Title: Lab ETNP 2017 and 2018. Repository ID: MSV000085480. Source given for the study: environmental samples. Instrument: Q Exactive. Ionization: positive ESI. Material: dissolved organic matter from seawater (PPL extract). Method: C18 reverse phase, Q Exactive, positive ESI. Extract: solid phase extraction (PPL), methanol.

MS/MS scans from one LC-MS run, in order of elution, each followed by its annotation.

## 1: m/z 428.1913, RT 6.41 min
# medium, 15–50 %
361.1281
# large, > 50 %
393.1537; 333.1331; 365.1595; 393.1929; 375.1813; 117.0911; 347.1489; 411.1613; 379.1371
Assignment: Ion C20H30NO9+, likely [M+NH4]+ of C20H26O9; structure open. (p = 0.96).
Assigned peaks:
- 117.0911: C6H13O2+
- 333.1331: C18H21O6+ (loss of C2H9NO3)
- 347.1489: C19H23O6+ (loss of CH7NO3)
- 361.1281: C19H21O7+ (loss of CH9NO2)
- 365.1595: C19H25O7+ (loss of CH5NO2)
- 393.1537: C20H25O8+ (loss of H2O + NH3)

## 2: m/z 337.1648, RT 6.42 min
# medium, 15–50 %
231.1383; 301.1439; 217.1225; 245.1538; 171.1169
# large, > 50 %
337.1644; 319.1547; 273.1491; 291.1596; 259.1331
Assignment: Ion C18H25O6+, likely [M+H]+ of C18H24O6; structure open. (p = 0.94).
Assigned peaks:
- 171.1169: C13H15+ (loss of C5H10O6)
- 217.1225: C14H17O2+ (loss of C4H8O4)
- 231.1383: C15H19O2+ (loss of C3H6O4)
- 245.1538: C16H21O2+ (loss of C2H4O4)
- 259.1331: C16H19O3+ (loss of C2H6O3)
- 273.1491: C17H21O3+ (loss of CH2O2 + H2O)
- 291.1596: C17H23O4+ (loss of CH2O2)
- 301.1439: C18H21O4+ (loss of 2 H2O)
- 319.1547: C18H23O5+ (loss of H2O)
- 337.1644: C18H25O6+ (precursor)

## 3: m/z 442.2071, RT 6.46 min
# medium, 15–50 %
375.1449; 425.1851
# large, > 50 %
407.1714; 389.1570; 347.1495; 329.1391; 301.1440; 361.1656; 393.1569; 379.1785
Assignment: The ion is C21H32NO9+. (p = 1.00).
Assigned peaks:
- 301.1440: C18H21O4+ (loss of C3H11NO5)
- 329.1391: C19H21O5+ (loss of C2H11NO4)
- 347.1495: C19H23O6+ (loss of C2H9NO3)
- 361.1656: C20H25O6+ (loss of CH7NO3)
- 375.1449: C20H23O7+ (loss of CH9NO2)
- 407.1714: C21H27O8+ (loss of H2O + NH3)

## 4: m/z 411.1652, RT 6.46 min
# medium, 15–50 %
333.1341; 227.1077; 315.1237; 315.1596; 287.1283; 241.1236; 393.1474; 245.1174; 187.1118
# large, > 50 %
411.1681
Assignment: Ion C20H27O9+, likely [M+H]+ of C20H26O9; structure open. (p = 0.93).
Assigned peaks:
- 187.1118: C13H15O+
- 227.1077: C15H15O2+ (loss of C5H12O7)
- 241.1236: C16H17O2+ (loss of C4H10O7)
- 245.1174: C15H17O3+ (loss of C5H10O6)
- 287.1283: C17H19O4+ (loss of C3H8O5)
- 315.1237: C18H19O5+ (loss of C2H8O4)
- 315.1596: C19H23O4+ (loss of CH4O5)
- 333.1341: C18H21O6+ (loss of C2H6O3)
- 411.1681: C20H27O9+ (precursor)

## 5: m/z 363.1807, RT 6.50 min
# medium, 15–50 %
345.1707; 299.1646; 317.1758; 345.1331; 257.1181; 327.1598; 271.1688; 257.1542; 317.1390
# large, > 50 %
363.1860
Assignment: No confident match or formula.

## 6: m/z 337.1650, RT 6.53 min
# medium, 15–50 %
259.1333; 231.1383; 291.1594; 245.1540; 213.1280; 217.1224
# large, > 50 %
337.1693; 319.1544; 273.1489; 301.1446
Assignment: Unassigned.

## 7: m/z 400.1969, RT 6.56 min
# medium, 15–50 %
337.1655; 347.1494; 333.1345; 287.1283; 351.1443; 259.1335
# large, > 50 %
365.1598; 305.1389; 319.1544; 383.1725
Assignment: Ion C19H30NO8+, likely [M+NH4]+ of C19H26O8; structure open. (p = 0.96).
Assigned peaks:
- 259.1335: C16H19O3+ (loss of C3H11NO5)
- 287.1283: C17H19O4+ (loss of C2H11NO4)
- 305.1389: C17H21O5+ (loss of C2H9NO3)
- 319.1544: C18H23O5+ (loss of CH7NO3)
- 333.1345: C18H21O6+ (loss of CH9NO2)
- 337.1655: C18H25O6+ (loss of CH5NO2)
- 347.1494: C19H23O6+ (loss of 2 H2O + NH3)
- 351.1443: C18H23O7+ (loss of CH7NO)
- 365.1598: C19H25O7+ (loss of H2O + NH3)

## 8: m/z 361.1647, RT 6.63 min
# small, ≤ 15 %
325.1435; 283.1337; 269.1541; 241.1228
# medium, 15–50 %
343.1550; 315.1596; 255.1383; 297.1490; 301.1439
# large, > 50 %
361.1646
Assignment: The ion is C20H25O6+. (p = 1.00).
Assigned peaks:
- 241.1228: C16H17O2+ (loss of C4H8O4)
- 255.1383: C17H19O2+ (loss of C3H6O4)
- 269.1541: C18H21O2+ (loss of C2H4O4)
- 283.1337: C18H19O3+ (loss of C2H6O3)
- 297.1490: C19H21O3+ (loss of CH2O2 + H2O)
- 301.1439: C18H21O4+ (loss of C2H4O2)
- 315.1596: C19H23O4+ (loss of CH2O2)
- 325.1435: C20H21O4+ (loss of 2 H2O)
- 343.1550: C20H23O5+ (loss of H2O)
- 361.1646: C20H25O6+ (precursor)

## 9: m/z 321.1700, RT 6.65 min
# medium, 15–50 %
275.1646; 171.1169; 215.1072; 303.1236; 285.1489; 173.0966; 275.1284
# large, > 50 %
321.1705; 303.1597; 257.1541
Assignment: Ion C18H25O5+, likely [M+H]+ of C18H24O5; structure open. (p = 0.88).
Assigned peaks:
- 171.1169: C13H15+ (loss of C5H10O5)
- 173.0966: C12H13O+ (loss of C6H12O4)
- 215.1072: C14H15O2+ (loss of C4H10O3)
- 257.1541: C17H21O2+ (loss of CH2O2 + H2O)
- 275.1284: C16H19O4+ (loss of C2H6O)
- 275.1646: C17H23O3+ (loss of CH2O2)
- 285.1489: C18H21O3+ (loss of 2 H2O)
- 303.1597: C18H23O4+ (loss of H2O)
- 321.1705: C18H25O5+ (precursor)

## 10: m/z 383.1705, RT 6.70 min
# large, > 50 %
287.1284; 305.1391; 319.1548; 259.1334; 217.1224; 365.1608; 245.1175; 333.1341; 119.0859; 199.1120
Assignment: The ion is C19H27O8+. (p = 1.00).
Assigned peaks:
- 119.0859: C9H11+
- 199.1120: C14H15O+ (loss of C5H12O7)
- 217.1224: C14H17O2+ (loss of C5H10O6)
- 245.1175: C15H17O3+ (loss of C4H10O5)
- 259.1334: C16H19O3+ (loss of C3H8O5)
- 287.1284: C17H19O4+ (loss of C2H8O4)
- 305.1391: C17H21O5+ (loss of C2H6O3)
- 319.1548: C18H23O5+ (loss of CH2O2 + H2O)
- 333.1341: C18H21O6+ (loss of CH6O2)
- 365.1608: C19H25O7+ (loss of H2O)

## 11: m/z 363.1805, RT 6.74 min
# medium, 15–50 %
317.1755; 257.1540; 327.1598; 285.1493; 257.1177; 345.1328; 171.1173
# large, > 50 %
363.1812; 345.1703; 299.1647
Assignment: The ion is C20H27O6+. (p = 1.00).
Assigned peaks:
- 171.1173: C13H15+ (loss of C7H12O6)
- 257.1177: C16H17O3+ (loss of C4H10O3)
- 257.1540: C17H21O2+ (loss of C3H6O4)
- 285.1493: C18H21O3+ (loss of C2H6O3)
- 299.1647: C19H23O3+ (loss of CH2O2 + H2O)
- 317.1755: C19H25O4+ (loss of CH2O2)
- 327.1598: C20H23O4+ (loss of 2 H2O)
- 345.1703: C20H25O5+ (loss of H2O)
- 363.1812: C20H27O6+ (precursor)

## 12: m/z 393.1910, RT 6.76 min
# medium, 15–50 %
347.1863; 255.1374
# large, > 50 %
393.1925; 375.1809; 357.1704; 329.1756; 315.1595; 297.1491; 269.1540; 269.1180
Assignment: Ion C21H29O7+, likely [M+H]+ of C21H28O7; structure open. (p = 0.91).
Assigned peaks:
- 255.1374: C17H19O2+ (loss of C4H10O5)
- 269.1540: C18H21O2+ (loss of C3H8O5)
- 297.1491: C19H21O3+ (loss of C2H8O4)
- 315.1595: C19H23O4+ (loss of C2H6O3)
- 329.1756: C20H25O4+ (loss of CH2O2 + H2O)
- 347.1863: C20H27O5+ (loss of CH2O2)
- 357.1704: C21H25O5+ (loss of 2 H2O)
- 375.1809: C21H27O6+ (loss of H2O)
- 393.1925: C21H29O7+ (precursor)

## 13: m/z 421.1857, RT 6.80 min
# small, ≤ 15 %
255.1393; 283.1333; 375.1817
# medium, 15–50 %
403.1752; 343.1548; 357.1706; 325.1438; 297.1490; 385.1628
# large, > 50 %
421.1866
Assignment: The ion is C22H29O8+. (p = 1.00).
Assigned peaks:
- 255.1393: C17H19O2+ (loss of C5H10O6)
- 283.1333: C18H19O3+ (loss of C4H10O5)
- 297.1490: C19H21O3+ (loss of C3H8O5)
- 325.1438: C20H21O4+ (loss of C2H8O4)
- 343.1548: C20H23O5+ (loss of C2H6O3)
- 357.1706: C21H25O5+ (loss of CH2O2 + H2O)
- 375.1817: C21H27O6+ (loss of CH2O2)
- 403.1752: C22H27O7+ (loss of H2O)
- 421.1866: C22H29O8+ (precursor)

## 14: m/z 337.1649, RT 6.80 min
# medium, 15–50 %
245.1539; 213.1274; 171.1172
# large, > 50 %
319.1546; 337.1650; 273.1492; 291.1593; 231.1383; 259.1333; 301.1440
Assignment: Ion C18H25O6+, likely [M+H]+ of C18H24O6; structure open. (p = 0.95).
Assigned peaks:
- 171.1172: C13H15+ (loss of C5H10O6)
- 213.1274: C15H17O+ (loss of C3H8O5)
- 231.1383: C15H19O2+ (loss of C3H6O4)
- 245.1539: C16H21O2+ (loss of C2H4O4)
- 259.1333: C16H19O3+ (loss of C2H6O3)
- 273.1492: C17H21O3+ (loss of CH2O2 + H2O)
- 291.1593: C17H23O4+ (loss of CH2O2)
- 301.1440: C18H21O4+ (loss of 2 H2O)
- 319.1546: C18H23O5+ (loss of H2O)
- 337.1650: C18H25O6+ (precursor)

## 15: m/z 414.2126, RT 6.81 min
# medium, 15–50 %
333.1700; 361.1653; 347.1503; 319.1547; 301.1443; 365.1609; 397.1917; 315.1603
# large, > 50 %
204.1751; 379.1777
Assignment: The ion is C20H32NO8+. (p = 1.00).
Assigned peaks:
- 204.1751: C14H22N+
- 301.1443: C18H21O4+ (loss of C2H11NO4)
- 315.1603: C19H23O4+ (loss of CH9NO4)
- 319.1547: C18H23O5+ (loss of C2H9NO3)
- 333.1700: C19H25O5+ (loss of CH7NO3)
- 347.1503: C19H23O6+ (loss of CH9NO2)
- 361.1653: C20H25O6+ (loss of 2 H2O + NH3)
- 365.1609: C19H25O7+ (loss of CH7NO)

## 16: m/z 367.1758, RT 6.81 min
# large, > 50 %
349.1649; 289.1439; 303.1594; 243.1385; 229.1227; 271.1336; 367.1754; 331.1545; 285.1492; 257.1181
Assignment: Ion C19H27O7+, likely [M+H]+ of C19H26O7; structure open. (p = 0.94).
Assigned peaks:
- 229.1227: C15H17O2+ (loss of C4H10O5)
- 243.1385: C16H19O2+ (loss of C3H8O5)
- 257.1181: C16H17O3+ (loss of C3H10O4)
- 271.1336: C17H19O3+ (loss of C2H8O4)
- 285.1492: C18H21O3+ (loss of CH6O4)
- 289.1439: C17H21O4+ (loss of C2H6O3)
- 303.1594: C18H23O4+ (loss of CH2O2 + H2O)
- 331.1545: C19H23O5+ (loss of 2 H2O)
- 349.1649: C19H25O6+ (loss of H2O)
- 367.1754: C19H27O7+ (precursor)

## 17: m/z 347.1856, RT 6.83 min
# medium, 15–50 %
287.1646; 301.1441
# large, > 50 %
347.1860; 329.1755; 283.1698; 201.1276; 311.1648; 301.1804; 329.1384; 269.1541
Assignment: The ion is C20H27O5+. Possibly formed in the source. (p = 1.00).
Assigned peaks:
- 201.1276: C14H17O+ (loss of C6H10O4)
- 269.1541: C18H21O2+ (loss of C2H6O3)
- 283.1698: C19H23O2+ (loss of CH2O2 + H2O)
- 287.1646: C18H23O3+ (loss of C2H4O2)
- 301.1441: C18H21O4+ (loss of C2H6O)
- 301.1804: C19H25O3+ (loss of CH2O2)
- 311.1648: C20H23O3+ (loss of 2 H2O)
- 329.1755: C20H25O4+ (loss of H2O)
- 347.1860: C20H27O5+ (precursor)

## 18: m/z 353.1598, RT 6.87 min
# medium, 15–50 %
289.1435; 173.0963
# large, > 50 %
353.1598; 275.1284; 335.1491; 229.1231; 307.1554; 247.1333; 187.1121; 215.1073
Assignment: Ion C18H25O7+, likely [M+H]+ of C18H24O7; structure open. (p = 0.93).
Assigned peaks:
- 173.0963: C12H13O+ (loss of C6H12O6)
- 187.1121: C13H15O+ (loss of C5H10O6)
- 215.1073: C14H15O2+ (loss of C4H10O5)
- 229.1231: C15H17O2+ (loss of C3H8O5)
- 247.1333: C15H19O3+ (loss of C3H6O4)
- 275.1284: C16H19O4+ (loss of C2H6O3)
- 289.1435: C17H21O4+ (loss of CH2O2 + H2O)
- 307.1554: C17H23O5+ (loss of CH2O2)
- 335.1491: C18H23O6+ (loss of H2O)
- 353.1598: C18H25O7+ (precursor)

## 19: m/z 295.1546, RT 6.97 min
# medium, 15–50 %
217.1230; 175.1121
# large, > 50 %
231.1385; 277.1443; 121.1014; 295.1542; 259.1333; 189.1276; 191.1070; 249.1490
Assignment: Ion C16H23O5+, likely [M+H]+ of C16H22O5; structure open. (p = 0.95).
Assigned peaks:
- 121.1014: C9H13+ (loss of C7H10O5)
- 175.1121: C12H15O+ (loss of C4H8O4)
- 189.1276: C13H17O+ (loss of C3H6O4)
- 191.1070: C12H15O2+ (loss of C4H8O3)
- 217.1230: C14H17O2+ (loss of C2H6O3)
- 231.1385: C15H19O2+ (loss of CH2O2 + H2O)
- 249.1490: C15H21O3+ (loss of CH2O2)
- 259.1333: C16H19O3+ (loss of 2 H2O)
- 277.1443: C16H21O4+ (loss of H2O)
- 295.1542: C16H23O5+ (precursor)

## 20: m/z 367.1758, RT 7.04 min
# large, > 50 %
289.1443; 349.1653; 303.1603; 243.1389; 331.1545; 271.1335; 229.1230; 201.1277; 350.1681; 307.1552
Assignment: No confident match or formula.
